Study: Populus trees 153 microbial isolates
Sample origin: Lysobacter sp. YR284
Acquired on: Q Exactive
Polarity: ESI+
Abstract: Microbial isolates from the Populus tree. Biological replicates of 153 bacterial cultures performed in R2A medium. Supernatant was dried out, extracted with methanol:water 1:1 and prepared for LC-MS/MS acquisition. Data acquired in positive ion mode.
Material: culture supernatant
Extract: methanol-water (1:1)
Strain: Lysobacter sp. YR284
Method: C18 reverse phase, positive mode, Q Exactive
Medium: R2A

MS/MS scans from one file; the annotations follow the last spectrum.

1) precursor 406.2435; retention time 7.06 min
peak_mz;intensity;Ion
123.0805;100;C8H11O+
113.0598;100;C6H9O2+
115.0755;92;C6H11O2+
169.0862;87;C9H13O3+
111.0807;78;C7H11O+
101.0599;75;C5H9O2+
406.2446;62;C19H36NO8+ (precursor)
109.0651;57;C7H9O+
137.0963;47;C9H13O+
214.1437;43;C11H20NO3+
141.0911;36;C8H13O2+
121.1013;33;C9H13+
125.0962;32;C8H13O+
139.1118;30;C9H15O+
157.0862;28;C8H13O3+
111.0443;27;C6H7O2+
123.1170;27;C9H15+
131.0711;27;C6H11O3+
125.0599;27;C7H9O2+
139.0759;26;C8H11O2+
107.0855;25;C8H11+
179.1070;25;C11H15O2+
155.1065;24;C9H15O2+
321.7571;23;
109.1013;23;C8H13+
307.2111;23;C15H31O6+ (C4H5NO2 lost)
215.2563;21;
288.9501;21;
2) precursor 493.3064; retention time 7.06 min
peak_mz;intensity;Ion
153.1024;100;C8H13N2O+
475.2957;94;C30H39N2O3+ (H2O lost)
493.3063;82;C30H41N2O4+ (precursor)
207.1130;55;C11H15N2O2+
197.0922;48;C9H13N2O3+
457.2851;33;C30H37N2O2+ (2 H2O lost)
281.1903;30;C20H25O+
195.1130;26;C10H15N2O2+
323.2009;21;C22H27O2+
476.3016;19;
253.1953;19;C19H25+
279.1747;15;C20H23O+
208.0970;14;C11H14NO3+
263.1797;13;C20H23+
305.1901;12;C22H25O+
420.2171;11;C26H30NO4+ (C4H11N lost)
475.2606;10;
129.1024;10;C6H13N2O+
122.0602;10;C7H8NO+
295.2059;10;C21H27O+
444.2536;10;C29H34NO3+ (CH7NO lost)
440.2584;9;C30H34NO2+ (2 H2O + NH3 lost)
446.2694;9;C29H36NO3+ (CH5NO lost)
196.0971;9;C10H14NO3+
178.0864;8;C10H12NO2+
255.2111;8;C19H27+
251.1796;8;C19H23+
164.0708;8;C9H10NO2+
3) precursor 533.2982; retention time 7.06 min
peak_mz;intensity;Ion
533.2988;100;C30H42N2NaO5+ (precursor)
515.2883;55;C30H40N2NaO4+ (H2O lost)
515.2518;18;
516.2917;12;
489.3094;5;C29H42N2NaO3+ (CO2 lost)
516.2544;5;
220.0584;2;C9H11NNaO4+
390.2406;2;C24H33NNaO2+
123.0804;2;
497.2414;2;
489.2722;2;
497.2779;2;
487.2572;1;
113.0599;1;
4) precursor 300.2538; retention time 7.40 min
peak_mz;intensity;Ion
300.2537;100;C17H34NO3+ (precursor)
282.2431;74;C17H32NO2+ (H2O lost)
109.1013;37;C8H13+
123.1170;35;C9H15+
111.1170;33;C8H15+
137.1327;27;C10H17+
100.0394;14;C4H6NO2+
119.0856;11;C9H11+
265.2162;10;C17H29O2+ (H2O + NH3 lost)
211.2061;10;C14H27O+ (C3H7NO2 lost)
121.1015;8;C9H13+
123.0805;8;C8H11O+
107.0855;7;C8H11+
193.1952;7;C14H25+
254.2484;6;C16H32NO+ (CH2O2 lost)
283.2460;6;
264.2328;6;C17H30NO+ (2 H2O lost)
237.1860;6;C15H25O2+ (C2H9NO lost)
118.0498;6;C4H8NO3+
219.1018;5;
133.0860;5;
135.1169;5;C10H15+
155.1069;5;C9H15O2+
115.0756;5;C6H11O2+
221.1901;5;C15H25O+ (C2H9NO2 lost)
147.1170;5;C11H15+
255.1232;4;
133.1013;4;C10H13+
5) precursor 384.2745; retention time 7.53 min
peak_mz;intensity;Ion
228.1597;100;C12H22NO3+
210.1490;51;C12H20NO2+
139.1119;11;C9H15O+
168.1385;9;C10H18NO+
111.1170;9;C8H15+
229.1633;7;
186.1490;7;C10H20NO2+
121.1013;5;C9H13+
211.1526;4;
6) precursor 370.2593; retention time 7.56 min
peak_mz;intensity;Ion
214.1440;100;C11H20NO3+
139.1119;67;C9H15O+
111.1170;42;C8H15+
186.1490;33;C10H20NO2+
121.1013;25;C9H13+
168.1385;9;C10H18NO+
215.1475;8;
140.1152;4;
196.1335;3;
112.1203;2;
187.1525;2;
7) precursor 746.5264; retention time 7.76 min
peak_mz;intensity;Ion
103.0391;100;C4H7O3+
133.0861;69;C6H13O3+
177.1123;19;C8H17O4+
147.0654;12;C6H11O4+
131.0703;10;C6H11O3+
175.0967;8;C8H15O4+
207.1228;7;C9H19O5+
604.5379;6;
191.0915;5;C8H15O5+
163.0965;5;C7H15O4+
113.0597;4;C6H9O2+
123.0805;4;
235.1175;4;
103.0753;4;
123.0418;3;
219.1231;3;
111.0805;3;
561.3120;2;
605.5461;2;
283.1756;2;
109.1014;2;
646.5042;2;
121.0861;2;
221.1383;2;
8) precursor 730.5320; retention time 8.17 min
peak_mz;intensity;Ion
103.0391;100;C4H7O3+
133.0861;79;C6H13O3+
177.1124;19;C8H17O4+
147.0654;16;C6H11O4+
131.0704;13;C6H11O3+
207.1228;8;C9H19O5+
235.1180;8;C10H19O6+
589.5191;7;
175.0971;7;C8H15O4+
191.0917;6;C8H15O5+
163.0965;5;C7H15O4+
221.1385;5;C10H21O5+
536.5040;4;C34H66NO3+
517.2850;4;C22H45O13+
103.0754;4;
123.0807;3;
119.0704;3;
121.0860;3;
134.0894;3;
113.0597;3;
117.0911;3;
123.0418;2;
239.1494;2;
115.0755;2;
219.1228;2;
137.0575;2;
9) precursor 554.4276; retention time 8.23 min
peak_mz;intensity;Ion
103.0391;100;C4H7O3+
133.0861;70;C6H13O3+
147.0654;25;C6H11O4+
341.1812;19;C14H29O9+
177.1125;16;C8H17O4+
131.0705;16;C6H11O3+
207.1229;15;C9H19O5+
235.1182;14;C10H19O6+
175.0967;13;C8H15O4+
163.0969;9;C7H15O4+
123.0807;7;C8H11O+
123.0418;6;
191.0917;6;C8H15O5+
295.1752;6;C13H27O7+
209.1386;6;C9H21O5+
121.0861;6;C5H13O3+
221.1388;5;C10H21O5+
107.0705;4;
237.1100;3;
313.1859;3;
134.0896;3;
119.0704;3;
181.0837;3;
113.0598;3;
219.1233;3;
103.0756;3;
109.1014;3;
137.0574;3;
10) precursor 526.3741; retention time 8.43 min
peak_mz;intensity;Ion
214.1439;100;C11H20NO3+
111.1169;82;C8H15+
139.1118;71;C9H15O+
121.1013;29;C9H13+
196.1333;24;C11H18NO2+
232.1546;18;C11H22NO4+
215.1475;8;
140.1152;5;
186.1489;5;C10H20NO2+
168.1385;5;C10H18NO+
112.1202;4;
157.1225;4;C9H17O2+
133.0860;4;

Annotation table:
1 (406.2435): The ion is C19H36NO8+.
2 (493.3064): The ion is C30H41N2O4+.
3 (533.2982): Likely formula C30H42N2O5 ([M+Na]+, ion C30H42N2NaO5+). This ion alone may not settle the call.
4 (300.2538): Likely formula C17H33NO3 ([M+H]+, ion C17H34NO3+).
5 (384.2745): The ion is C21H38NO5+.
6 (370.2593): The ion is C20H36NO5+.
7 (746.5264): Likely formula C36H72O14 ([M+NH4]+, ion C36H76NO14+). Class: Carboxylic acids and derivatives.
Ranked candidates for C36H72O14 [M+NH4]+: CCCCCCCCCCCCOCCOCCOCCOCCOCCOCCOCCOCCOCCOCCOCCOCC(=O)O: 0.21; CCCCCCCCOCCOCCOCCOCCOCCOCCOCCOCCOCCOCCOCCOCC(=O)OC(C)(C)C: 0.19; something else: 0.60
8 (730.5320): Likely formula C36H72O13 ([M+NH4]+, ion C36H76NO13+). Class: Carboxylic acids and derivatives.
Ranked candidates for C36H72O13 [M+NH4]+: CCCCCCCCCCCCCCOCCOCCOCCOCCOCCOCCOCCOCCOCCOCCOCC(=O)O: 0.34; CCCCCCCCCCOCCOCCOCCOCCOCCOCCOCCOCCOCCOCCOCC(=O)OC(C)(C)C: 0.16; CCCCCCCCCCCCCCOC(=O)COCCOCCOCCOCCOCCOCCOCCOCCOCCOCCO (in silico): 0.03; something else: 0.47
9 (554.4276): Likely formula C28H56O9 ([M+NH4]+, ion C28H60NO9+). Class: Carboxylic acids and derivatives.
10 (526.3741): The ion is C29H52NO7+. This ion alone may not settle the call.
